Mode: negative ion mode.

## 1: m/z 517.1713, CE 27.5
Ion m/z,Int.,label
517.172,100,C26H29O11- (precursor)
211.061,62,C10H11O5-
59.014,52,C2H3O2-
443.171,44,C24H27O8- (loss of C2H2O3)
99.009,37,C4H3O3-
61.988,26,
85.030,22,C4H5O2-
201.092,18,C13H13O2-
193.051,16,C10H9O4-
71.014,15,C3H3O2-
113.024,12,C5H5O3-
207.066,10,C11H11O4-
111.045,10,C6H7O2-
101.024,8,C4H5O3-
165.056,8,C9H9O3-
167.035,8,C8H7O4-
125.024,7,C6H5O3-
121.030,7,C7H5O2-
87.009,7,C3H3O3-
149.061,7,C9H9O2-
209.031,7,C6H9O8-
72.993,7,C2HO3-
121.066,7,C8H9O-
97.029,6,C5H5O2-
151.040,6,C8H7O3-
63.992,5,
123.045,5,C7H7O2-
179.071,5,C10H11O3-
73.029,5,C3H5O2-
89.024,5,C3H5O3-
95.050,5,C6H7O-
127.040,4,C6H7O3-
425.159,4,
93.035,4,C6H5O-
109.029,4,C6H5O2-
137.060,4,C8H9O2-
What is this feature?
Best ion formula, uncertain: C26H29O11-. Confidence 0.84.

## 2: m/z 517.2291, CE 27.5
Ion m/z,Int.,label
59.014,100,C2H3O2-
473.239,29,C23H37O10- (loss of CO2)
61.988,13,
71.014,11,C3H3O2-
101.024,9,C4H5O3-
457.244,8,
85.030,7,C4H5O2-
415.234,6,C21H35O8-
73.029,5,C3H5O2-
517.231,5,C24H37O12- (precursor)
113.025,5,C5H5O3-
265.093,4,C10H17O8-
89.024,4,
103.040,3,
397.223,3,
57.034,3,
207.139,2,
Best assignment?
The ion is C24H37O12-. Confidence 0.99.

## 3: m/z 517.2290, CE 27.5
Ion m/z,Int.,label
517.228,100,C24H37O12- (precursor)
59.014,50,C2H3O2-
265.093,43,
103.040,27,C4H7O3-
269.140,18,C14H21O5-
85.029,15,C4H5O2-
101.024,10,C4H5O3-
71.014,10,C3H3O2-
245.118,9,C15H17O3-
89.024,9,C3H5O3-
207.139,9,C13H19O2-
61.988,6,
209.118,5,C12H17O3-
99.045,4,C5H7O2-
113.024,4,C5H5O3-
473.229,4,
431.189,4,
457.201,4,
57.034,4,C3H5O-
73.029,4,C3H5O2-
119.035,4,C4H7O4-
251.128,3,
109.066,3,C7H9O-
123.045,3,C7H7O2-
371.171,3,
499.220,3,C24H35O11- (loss of H2O)
233.118,3,
271.134,2,C17H19O3-
165.128,2,C11H17O-
266.096,2,
83.014,2,
189.128,2,
267.097,1,
269.170,1,
307.102,1,
415.233,1,
What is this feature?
The ion is C24H37O12-. Confidence 0.98.

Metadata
Study organism: Melia azedarach
MS platform: Q Exactive
Study: Reference metabolome of Melia azedarach, several tissues, redundant spectra removed
